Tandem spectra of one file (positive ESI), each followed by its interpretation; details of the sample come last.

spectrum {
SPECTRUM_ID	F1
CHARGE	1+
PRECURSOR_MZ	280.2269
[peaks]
mz[81.070] = 28 "C6H9+"
mz[83.086] = 10 "C6H11+"
mz[84.045] = 25 "C4H6NO+"
mz[93.070] = 14 "C7H9+"
mz[95.086] = 43 "C7H11+"
mz[97.102] = 8 "C7H13+"
mz[107.086] = 10 "C8H11+"
mz[109.101] = 18 "C8H13+"
mz[112.076] = 28 "C6H10NO+"
mz[121.101] = 12
mz[123.117] = 9 "C9H15+"
mz[124.076] = 100 "C7H10NO+"
mz[125.079] = 8
mz[126.091] = 11 "C7H12NO+"
mz[135.117] = 11 "C10H15+"
mz[137.133] = 7 "C10H17+"
mz[138.091] = 15 "C8H12NO+"
mz[147.116] = 9 "C11H15+"
mz[152.107] = 27 "C9H14NO+"
mz[180.138] = 9 "C11H18NO+"
mz[262.216] = 35 "C17H28NO+ (H2O lost)"
mz[263.221] = 9
}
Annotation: Ion formula C17H30NO2+; adduct and structure open. Confidence 0.96. RT = 4.7 min

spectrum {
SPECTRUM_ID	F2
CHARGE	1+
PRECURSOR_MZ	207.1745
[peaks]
mz[81.070] = 35 "C6H9+"
mz[84.960] = 16
mz[85.065] = 11 "C5H9O+"
mz[91.055] = 12 "C7H7+"
mz[93.070] = 24 "C7H9+"
mz[95.086] = 40 "C7H11+"
mz[105.070] = 12 "C8H9+"
mz[107.086] = 30 "C8H11+"
mz[109.101] = 37 "C8H13+ (C6H10O lost)"
mz[119.086] = 29 "C9H11+ (C5H12O lost)"
mz[121.101] = 23
mz[123.117] = 24 "C9H15+ (C5H8O lost)"
mz[133.101] = 40 "C10H13+ (C4H10O lost)"
mz[135.117] = 15 "C10H15+ (C4H8O lost)"
mz[147.117] = 26 "C11H15+ (C3H8O lost)"
mz[149.132] = 13 "C11H17+ (C3H6O lost)"
mz[161.134] = 9
mz[163.148] = 18 "C12H19+ (C2H4O lost)"
mz[180.174] = 11
mz[189.164] = 93 "C14H21+ (H2O lost)"
mz[190.167] = 17
mz[207.174] = 100 "C14H23O+ (precursor)"
}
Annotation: Ion formula C14H23O+; adduct and structure open. Confidence 1.00. RT = 4.8 min

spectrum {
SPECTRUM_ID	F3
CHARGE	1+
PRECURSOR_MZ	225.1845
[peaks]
mz[81.070] = 44 "C6H9+"
mz[83.086] = 40 "C6H11+"
mz[93.070] = 23 "C7H9+"
mz[95.086] = 57 "C7H11+"
mz[97.102] = 48 "C7H13+"
mz[105.070] = 16 "C8H9+"
mz[107.086] = 35 "C8H11+"
mz[109.101] = 56 "C8H13+"
mz[111.118] = 16
mz[119.086] = 26 "C9H11+"
mz[121.101] = 28
mz[123.117] = 28 "C9H15+"
mz[125.096] = 17
mz[133.101] = 47
mz[135.117] = 24 "C10H15+ (C4H10O2 lost)"
mz[147.117] = 25 "C11H15+ (C3H10O2 lost)"
mz[149.132] = 20 "C11H17+ (C3H8O2 lost)"
mz[163.148] = 18 "C12H19+ (C2H6O2 lost)"
mz[165.164] = 27 "C12H21+ (C2H4O2 lost)"
mz[189.164] = 100 "C14H21+ (2 H2O lost)"
mz[190.167] = 20
mz[207.174] = 61 "C14H23O+ (H2O lost)"
}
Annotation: Ion formula C14H25O2+; adduct and structure open. Confidence 1.00. RT = 4.8 min

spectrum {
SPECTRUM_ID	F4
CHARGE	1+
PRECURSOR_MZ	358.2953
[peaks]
mz[81.070] = 32 "C6H9+"
mz[83.086] = 17 "C6H11+"
mz[85.029] = 100 "C4H5O2+"
mz[93.070] = 24 "C7H9+"
mz[95.050] = 14
mz[95.086] = 46 "C7H11+"
mz[97.103] = 15
mz[99.082] = 15
mz[107.086] = 24 "C8H11+"
mz[109.102] = 28 "C8H13+"
mz[111.082] = 15
mz[119.087] = 27
mz[121.101] = 21
mz[123.118] = 16
mz[125.096] = 34
mz[133.103] = 14
mz[135.117] = 19 "C10H15+"
mz[149.096] = 19 "C10H13O+"
mz[155.109] = 15
mz[189.112] = 34 "C9H17O4+"
mz[343.218] = 17
mz[358.295] = 56 "C20H40NO4+ (precursor)"
}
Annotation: Ion formula C20H40NO4+; adduct and structure open. Likely class: Fatty Acyls. Confidence 0.93. RT = 4.9 min

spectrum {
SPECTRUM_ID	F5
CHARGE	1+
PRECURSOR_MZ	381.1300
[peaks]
mz[81.070] = 4 "C6H9+"
mz[85.102] = 2 "C6H13+"
mz[89.060] = 6 "C4H9O2+"
mz[93.070] = 3 "C7H9+"
mz[95.050] = 2 "C6H7O+"
mz[95.086] = 5 "C7H11+"
mz[99.045] = 2 "C5H7O2+"
mz[105.071] = 2
mz[107.086] = 4 "C8H11+"
mz[109.101] = 4 "C8H13+"
mz[119.086] = 2 "C9H11+"
mz[121.101] = 3
mz[125.098] = 2
mz[133.086] = 3
mz[133.101] = 2 "C10H13+"
mz[135.117] = 2 "C10H15+"
mz[145.103] = 2
mz[147.117] = 2 "C11H15+"
mz[149.060] = 2 "C9H9O2+"
mz[149.133] = 2
mz[365.289] = 3
mz[381.130] = 100 "C20H22NaO6+ (precursor)"
}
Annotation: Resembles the [M+Na]+ spectrum of Gibberellin A4&A7 (C=C1CC23CC1CCC2C12C=CC(O)C(C)(C(=O)O1)C2C3C(=O)O, m/z 353.1359); the precursor differs by +CO. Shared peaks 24, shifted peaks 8. That gives C20H22O6 ([M+Na]+). The formula is firmer than the structure. RT = 5.1 min

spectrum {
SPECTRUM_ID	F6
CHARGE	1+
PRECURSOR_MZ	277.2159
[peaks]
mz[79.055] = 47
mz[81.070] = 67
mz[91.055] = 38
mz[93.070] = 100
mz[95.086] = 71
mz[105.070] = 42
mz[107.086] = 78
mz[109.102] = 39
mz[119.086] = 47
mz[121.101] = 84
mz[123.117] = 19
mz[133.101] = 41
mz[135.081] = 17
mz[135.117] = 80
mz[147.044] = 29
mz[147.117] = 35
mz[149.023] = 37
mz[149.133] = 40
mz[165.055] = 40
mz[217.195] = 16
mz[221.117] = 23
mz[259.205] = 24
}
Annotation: No confident match or formula. RT = 5.1 min

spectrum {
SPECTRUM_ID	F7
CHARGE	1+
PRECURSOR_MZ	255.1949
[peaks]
mz[79.055] = 24 "C6H7+"
mz[81.070] = 82 "C6H9+"
mz[83.086] = 45 "C6H11+"
mz[93.070] = 57 "C7H9+"
mz[95.086] = 79 "C7H11+"
mz[97.065] = 53 "C6H9O+"
mz[97.102] = 37 "C7H13+"
mz[107.086] = 47 "C8H11+"
mz[109.101] = 60 "C8H13+"
mz[111.081] = 18 "C7H11O+"
mz[111.117] = 17 "C8H15+"
mz[119.086] = 16 "C9H11+"
mz[121.101] = 100
mz[123.117] = 46 "C9H15+"
mz[135.117] = 95 "C10H15+"
mz[141.127] = 33
mz[149.132] = 34 "C11H17+"
mz[163.148] = 15 "C12H19+ (C3H8O3 lost)"
mz[191.179] = 73 "C14H23+ (CH2O2 + H2O lost)"
mz[201.164] = 33 "C15H21+ (3 H2O lost)"
mz[219.175] = 21 "C15H23O+ (2 H2O lost)"
mz[219.210] = 28
}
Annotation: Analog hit: Brassylic acid | O=C(O)CCCCCCCCCCCC(=O)O | [M+H-H2O]+ | delta +28.0313 | +C2H4. 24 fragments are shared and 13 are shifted. That gives C15H27O3+. Reads as C2H4 more (chain two carbons longer, or two methyls). The link is tentative. RT = 5.1 min

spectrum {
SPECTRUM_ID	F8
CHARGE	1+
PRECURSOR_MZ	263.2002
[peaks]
mz[81.070] = 34 "C6H9+"
mz[93.070] = 33 "C7H9+"
mz[95.086] = 54 "C7H11+"
mz[105.070] = 16 "C8H9+"
mz[107.086] = 39 "C8H11+"
mz[109.101] = 53 "C8H13+"
mz[111.081] = 22 "C7H11O+"
mz[119.086] = 20 "C9H11+"
mz[121.101] = 40
mz[123.117] = 23 "C9H15+"
mz[133.101] = 21 "C10H13+"
mz[135.117] = 44 "C10H15+"
mz[147.117] = 32 "C11H15+"
mz[149.132] = 28 "C11H17+"
mz[153.091] = 29 "C9H13O2+"
mz[161.132] = 21 "C12H17+"
mz[167.106] = 16 "C10H15O2+ (C7H12 lost)"
mz[203.179] = 40 "C15H23+ (C2H4O2 lost)"
mz[207.138] = 25 "C13H19O2+ (C4H8 lost)"
mz[229.195] = 16
mz[245.190] = 18 "C17H25O+ (H2O lost)"
mz[263.200] = 100 "C17H27O2+ (precursor)"
}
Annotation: Ion formula C17H27O2+; adduct and structure open. Confidence 1.00. RT = 5.2 min

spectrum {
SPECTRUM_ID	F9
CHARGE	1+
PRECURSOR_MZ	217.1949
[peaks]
mz[79.055] = 6 "C6H7+"
mz[81.070] = 13 "C6H9+"
mz[91.055] = 12 "C7H7+"
mz[93.070] = 11 "C7H9+"
mz[95.086] = 19 "C7H11+"
mz[105.070] = 15 "C8H9+"
mz[107.086] = 12 "C8H11+"
mz[109.101] = 12 "C8H13+"
mz[119.086] = 25 "C9H11+ (C7H14 lost)"
mz[121.101] = 22
mz[123.117] = 9 "C9H15+ (C7H10 lost)"
mz[133.101] = 36 "C10H13+ (C6H12 lost)"
mz[134.106] = 5
mz[135.117] = 23 "C10H15+ (C6H10 lost)"
mz[147.117] = 30 "C11H15+ (C5H10 lost)"
mz[148.122] = 4
mz[149.132] = 5 "C11H17+ (C5H8 lost)"
mz[161.132] = 28 "C12H17+ (C4H8 lost)"
mz[162.136] = 4
mz[175.148] = 13 "C13H19+ (C3H6 lost)"
mz[189.164] = 5 "C14H21+ (C2H4 lost)"
mz[217.195] = 100 "C16H25+ (precursor)"
}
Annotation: Ion formula C16H25+; adduct and structure open. Confidence 1.00. RT = 5.2 min

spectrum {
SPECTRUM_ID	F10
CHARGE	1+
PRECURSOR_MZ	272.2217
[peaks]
mz[76.040] = 3
mz[81.070] = 10 "C6H9+"
mz[83.086] = 7 "C6H11+"
mz[85.102] = 3
mz[90.055] = 100 "C3H8NO2+"
mz[91.059] = 3
mz[95.086] = 15 "C7H11+"
mz[97.102] = 7 "C7H13+"
mz[109.101] = 10 "C8H13+"
mz[121.103] = 3
mz[123.117] = 4 "C9H15+"
mz[135.117] = 4 "C10H15+"
mz[217.195] = 4
}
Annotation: Likely formula C15H29NO3 ([M+H]+, ion C15H30NO3+). Likely class: Carboxylic acids and derivatives. Confidence 0.99. RT = 5.2 min

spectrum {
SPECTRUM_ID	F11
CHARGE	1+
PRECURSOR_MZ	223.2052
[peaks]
mz[79.055] = 19 "C6H7+"
mz[81.070] = 20 "C6H9+"
mz[83.086] = 6 "C6H11+"
mz[93.070] = 13 "C7H9+"
mz[95.049] = 3 "C6H7O+"
mz[95.086] = 16 "C7H11+"
mz[97.065] = 3 "C6H9O+"
mz[97.102] = 3 "C7H13+"
mz[105.070] = 5 "C8H9+"
mz[107.086] = 12 "C8H11+"
mz[109.101] = 9 "C8H13+"
mz[111.081] = 4 "C7H11O+"
mz[121.101] = 13
mz[123.117] = 7 "C9H15+"
mz[135.117] = 5 "C10H15+ (C5H12O lost)"
mz[149.133] = 3 "C11H17+ (C4H10O lost)"
mz[155.143] = 6 "C10H19O+ (C5H8 lost)"
mz[155.974] = 5
mz[177.956] = 3
mz[183.138] = 3
mz[200.972] = 4
mz[223.205] = 100 "C15H27O+ (precursor)"
}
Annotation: Ion formula C15H27O+; adduct and structure open. Confidence 1.00. RT = 5.2 min

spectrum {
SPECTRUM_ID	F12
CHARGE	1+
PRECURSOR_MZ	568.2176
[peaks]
mz[89.060] = 7 "C4H9O2+"
mz[105.034] = 15 "C7H5O+"
mz[133.086] = 4
mz[149.060] = 100 "C9H9O2+"
mz[150.063] = 11
mz[193.086] = 23 "C11H13O3+"
mz[194.089] = 3
}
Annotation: Likely formula C30H30O10 ([M+NH4]+, ion C30H34NO10+). Confidence 0.91. RT = 5.3 min.
Candidates for C30H30O10 [M+NH4]+, with the chance of each: O=C(OCCOCCOC(=O)c1ccccc1C(=O)OCCOCCOC(=O)c1ccccc1)c1ccccc1 (in silico), p=18%; something else, p=82%

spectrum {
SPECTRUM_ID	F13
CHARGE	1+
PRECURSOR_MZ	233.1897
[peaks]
mz[79.055] = 10 "C6H7+"
mz[81.070] = 23 "C6H9+"
mz[93.070] = 16 "C7H9+"
mz[95.086] = 27 "C7H11+"
mz[107.086] = 13 "C8H11+"
mz[109.101] = 19 "C8H13+"
mz[119.086] = 13 "C9H11+"
mz[121.101] = 37
mz[123.117] = 13 "C9H15+"
mz[131.086] = 10 "C10H11+"
mz[133.101] = 22 "C10H13+"
mz[135.117] = 25 "C10H15+ (C6H10O lost)"
mz[147.117] = 16 "C11H15+ (C5H10O lost)"
mz[149.132] = 12 "C11H17+ (C5H8O lost)"
mz[159.117] = 11 "C12H15+ (C4H10O lost)"
mz[161.132] = 8 "C12H17+ (C4H8O lost)"
mz[173.135] = 8
mz[205.195] = 9 "C15H25+ (CO lost)"
mz[215.179] = 49 "C16H23+ (H2O lost)"
mz[216.186] = 10
mz[217.195] = 18
mz[233.190] = 100 "C16H25O+ (precursor)"
}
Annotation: Ion formula C16H25O+; adduct and structure open. Confidence 1.00. RT = 5.3 min

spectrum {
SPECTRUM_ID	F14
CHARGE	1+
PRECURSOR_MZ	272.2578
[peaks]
mz[81.070] = 40 "C6H9+"
mz[83.086] = 20 "C6H11+"
mz[85.102] = 23 "C6H13+"
mz[90.055] = 12 "C3H8NO2+"
mz[95.086] = 54 "C7H11+"
mz[96.089] = 10
mz[97.102] = 24 "C7H13+"
mz[107.086] = 11 "C8H11+"
mz[109.101] = 37 "C8H13+"
mz[111.117] = 11 "C8H15+"
mz[121.101] = 10
mz[123.117] = 19 "C9H15+"
mz[127.112] = 13
mz[133.101] = 11
mz[135.117] = 10 "C10H15+"
mz[147.117] = 12 "C11H15+"
mz[217.195] = 14
mz[218.198] = 12
mz[254.247] = 22 "C16H32NO+ (H2O lost)"
mz[255.232] = 68 "C16H31O2+ (NH3 lost)"
mz[256.235] = 14
mz[272.258] = 100 "C16H34NO2+ (precursor)"
}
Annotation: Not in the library, but it fragments like Heptadecanoyl Ethanolamide (CCCCCCCCCCCCCCCCC(=O)NCCO) offset by -42.0470 = -C3H6. (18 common, 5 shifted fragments) That gives C16H33NO2 ([M+H]+). Treat the relationship as a lead only. RT = 5.3 min

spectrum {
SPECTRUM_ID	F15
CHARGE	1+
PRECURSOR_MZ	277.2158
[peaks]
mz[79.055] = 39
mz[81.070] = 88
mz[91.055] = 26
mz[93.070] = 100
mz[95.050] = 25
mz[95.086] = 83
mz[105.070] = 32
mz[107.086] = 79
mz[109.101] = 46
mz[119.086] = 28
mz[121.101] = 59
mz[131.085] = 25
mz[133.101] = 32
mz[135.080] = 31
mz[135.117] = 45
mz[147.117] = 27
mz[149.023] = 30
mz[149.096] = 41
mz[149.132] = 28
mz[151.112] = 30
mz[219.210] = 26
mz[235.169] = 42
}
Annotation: No annotation. RT = 5.3 min

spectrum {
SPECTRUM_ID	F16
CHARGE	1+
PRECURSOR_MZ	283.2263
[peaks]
mz[79.055] = 15 "C6H7+"
mz[81.070] = 47 "C6H9+"
mz[83.086] = 20 "C6H11+"
mz[93.070] = 23 "C7H9+"
mz[95.086] = 48 "C7H11+"
mz[97.102] = 14 "C7H13+"
mz[107.086] = 24 "C8H11+"
mz[109.101] = 23 "C8H13+"
mz[121.101] = 39
mz[123.117] = 15 "C9H15+"
mz[135.117] = 32 "C10H15+"
mz[137.133] = 11 "C10H17+"
mz[149.132] = 14 "C11H17+"
mz[153.127] = 9 "C10H17O+"
mz[169.159] = 12
mz[197.153] = 18
mz[219.211] = 34 "C16H27+ (CH2O2 + H2O lost)"
mz[229.195] = 12
mz[237.221] = 100 "C16H29O+ (CH2O2 lost)"
mz[238.224] = 20
mz[247.205] = 11 "C17H27O+ (2 H2O lost)"
mz[265.216] = 10 "C17H29O2+ (H2O lost)"
}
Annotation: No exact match. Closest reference: bempedoic acid, CC(C)(CCCCCC(O)CCCCCC(C)(C)C(=O)O)C(=O)O ([M+H-2H2O]+ 309.2424), shifted by -26.0157 (-C2H2). (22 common, 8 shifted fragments) Ion formula C17H31O3+. The link is tentative. RT = 5.4 min

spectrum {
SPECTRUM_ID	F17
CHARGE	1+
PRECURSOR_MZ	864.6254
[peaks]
mz[85.102] = 16 "C6H13+"
mz[87.045] = 16 "C4H7O2+"
mz[89.060] = 100 "C4H9O2+"
mz[90.063] = 4
mz[97.102] = 4
mz[111.117] = 3
mz[117.091] = 12 "C6H13O2+"
mz[131.070] = 5 "C6H11O3+"
mz[133.086] = 53 "C6H13O3+"
mz[134.089] = 3
mz[177.112] = 17 "C8H17O4+"
mz[221.138] = 3
mz[257.247] = 6 "C16H33O2+"
mz[301.273] = 3
mz[447.347] = 3
mz[864.627] = 4 "C42H90NO16+ (precursor)"
}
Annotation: Likely formula C42H86O16 ([M+NH4]+, ion C42H90NO16+). Likely class: Organooxygen compounds. Confidence 0.92. RT = 5.4 min.
Candidates for C42H86O16 [M+NH4]+, with the chance of each: CCCCCCCCCCCCOCCOCCOCCOCCOCCOCCOCCOCCOCCOCCOCCOCCOCCOCCOCCO, p=30%; something else, p=70%

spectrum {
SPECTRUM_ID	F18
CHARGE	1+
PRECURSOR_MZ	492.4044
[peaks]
mz[81.070] = 86 "C6H9+"
mz[93.070] = 58 "C7H9+"
mz[95.050] = 43 "C6H7O+"
mz[95.086] = 92 "C7H11+"
mz[105.070] = 34 "C8H9+"
mz[107.086] = 86 "C8H11+"
mz[109.101] = 100 "C8H13+"
mz[119.086] = 53 "C9H11+"
mz[121.101] = 79
mz[123.117] = 37 "C9H15+"
mz[125.096] = 35
mz[133.101] = 46 "C10H13+"
mz[135.117] = 66 "C10H15+"
mz[145.101] = 37 "C11H13+"
mz[147.117] = 49 "C11H15+"
mz[149.132] = 46 "C11H17+"
mz[159.117] = 34 "C12H15+"
mz[161.132] = 28 "C12H17+"
mz[173.132] = 23 "C13H17+"
mz[175.148] = 22 "C13H19+"
mz[281.247] = 93 "C18H33O2+"
mz[282.250] = 22
}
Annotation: Likely formula C30H50O4 ([M+NH4]+, ion C30H54NO4+). Likely class: Prenol lipids. Confidence 0.79. RT = 5.7 min.
Candidates for C30H50O4 [M+NH4]+, with the chance of each: eichlerianic acid, C=C(C)C1CCC2(C)C(CCC3C(C4(C)CCC(C(C)(C)O)O4)CCC32C)C1(C)CCC(=O)O, p=34%; CC(C)=CCCC(C)=CCCC(C)=CCCC=C(C)CC=CC1(C)CCC(C(C)(C)OO)OO1, p=5%; C=C(C)C(=O)CCC(C)(O)C1CCC2(C)C1C(O)CC1C3(C)CCC(O)C(C)(C)C3CCC12C, p=5%; something else, p=56%

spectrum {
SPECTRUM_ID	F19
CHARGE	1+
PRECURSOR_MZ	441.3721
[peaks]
mz[81.070] = 80 "C6H9+"
mz[93.070] = 44 "C7H9+"
mz[95.086] = 89 "C7H11+"
mz[107.086] = 71 "C8H11+"
mz[109.101] = 100 "C8H13+"
mz[119.086] = 40 "C9H11+"
mz[121.101] = 69
mz[123.117] = 48 "C9H15+"
mz[125.096] = 48
mz[127.112] = 26 "C8H15O+"
mz[133.101] = 46 "C10H13+"
mz[135.117] = 52 "C10H15+"
mz[145.101] = 30 "C11H13+"
mz[147.117] = 66 "C11H15+"
mz[149.132] = 47 "C11H17+"
mz[159.117] = 32 "C12H15+"
mz[161.132] = 37 "C12H17+"
mz[175.148] = 35 "C13H19+"
mz[189.164] = 30 "C14H21+"
mz[201.163] = 29 "C15H21+"
mz[423.362] = 38 "C30H47O+ (H2O lost)"
mz[441.372] = 44 "C30H49O2+ (precursor)"
}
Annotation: Ion formula C30H49O2+; adduct and structure open. Likely class: Prenol lipids. Confidence 1.00. RT = 6.0 min.
Candidates for C30H48O2 [M+H]+, with the chance of each: allobetulone, CC1(C)CCC23CCC4(C)C(CCC5C6(C)CCC(=O)C(C)(C)C6CCC54C)C2C1OC3, p=8%; Betulinaldehyde, C=C(C)C1CCC2(C=O)CCC3(C)C(CCC4C5(C)CCC(O)C(C)(C)C5CCC43C)C12, p=4%; CC1(C)CCC23CCC4(C)C(CCC5C6(C)C(=O)CCC(C)(C)C6CCC54C)C2C1OC3, p=4%; C=C(C=O)C1CCC2(C)CCC3(C)C(CCC4C5(C)CCC(O)C(C)(C)C5CCC43C)C12, p=3%; something else, p=81%

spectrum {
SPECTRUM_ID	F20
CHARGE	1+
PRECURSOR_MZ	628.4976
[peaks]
mz[83.086] = 4
mz[85.102] = 20 "C6H13+"
mz[87.045] = 10 "C4H7O2+"
mz[89.060] = 100 "C4H9O2+"
mz[90.064] = 5
mz[97.102] = 5 "C7H13+"
mz[111.117] = 4 "C8H15+"
mz[117.091] = 12 "C6H13O2+"
mz[133.086] = 60 "C6H13O3+"
mz[134.089] = 5
mz[177.112] = 18 "C8H17O4+"
mz[285.278] = 7 "C18H37O2+"
mz[329.304] = 4 "C20H41O3+"
mz[415.253] = 5 "C18H39O10+"
mz[447.346] = 4
mz[501.377] = 4
mz[502.380] = 5
mz[503.382] = 6
mz[546.406] = 3
mz[611.472] = 8 "C32H67O10+ (NH3 lost)"
mz[612.477] = 4
mz[628.501] = 4 "C32H70NO10+ (precursor)"
}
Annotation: Ion formula C32H70NO10+; adduct and structure open. Likely class: Organooxygen compounds. Confidence 0.96. RT = 6.1 min

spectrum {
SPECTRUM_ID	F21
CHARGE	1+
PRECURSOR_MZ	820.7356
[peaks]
mz[81.070] = 49 "C6H9+"
mz[83.086] = 38 "C6H11+"
mz[85.103] = 23
mz[93.070] = 14 "C7H9+"
mz[95.086] = 50 "C7H11+"
mz[97.102] = 27 "C7H13+"
mz[109.101] = 28 "C8H13+"
mz[111.081] = 19 "C7H11O+"
mz[111.118] = 12
mz[121.103] = 40
mz[123.118] = 18
mz[135.117] = 34 "C10H15+"
mz[137.134] = 11
mz[237.225] = 11
mz[521.455] = 35 "C33H61O4+"
mz[522.463] = 13
mz[547.472] = 34 "C35H63O4+"
mz[549.487] = 100 "C35H65O4+"
mz[550.490] = 47
mz[563.512] = 11
mz[575.504] = 26 "C37H67O4+"
mz[577.521] = 14 "C37H69O4+"
}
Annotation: [M+NH4]+ of TG 48:2, C51H94O6 (rule-based lipid annotation). Sum composition; the individual chains are not resolved. RT = 7.1 min

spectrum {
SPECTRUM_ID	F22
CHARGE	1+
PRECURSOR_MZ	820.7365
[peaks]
mz[81.070] = 43 "C6H9+"
mz[83.086] = 33 "C6H11+"
mz[85.103] = 17
mz[95.086] = 42 "C7H11+"
mz[97.102] = 18
mz[109.103] = 17
mz[111.081] = 8 "C7H11O+"
mz[121.101] = 33
mz[123.118] = 14
mz[135.117] = 32 "C10H15+"
mz[137.133] = 7 "C10H17+"
mz[219.213] = 7
mz[237.224] = 17
mz[311.262] = 6
mz[313.278] = 17 "C22H35N+•"
mz[521.453] = 29
mz[535.479] = 6
mz[547.474] = 31 "C35H63O4+"
mz[548.483] = 6
mz[549.487] = 100 "C35H65O4+"
mz[550.491] = 33
mz[575.513] = 19
}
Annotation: Lipid: TG 48:2 (C51H94O6, [M+NH4]+). RT = 7.7 min

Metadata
Listed for the study as a whole: Homo sapiens, environmental samples
MS platform: Orbitrap (Q-Exactive)
Preparation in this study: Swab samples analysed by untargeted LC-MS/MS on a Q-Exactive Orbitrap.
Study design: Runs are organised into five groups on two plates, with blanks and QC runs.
Material: swab
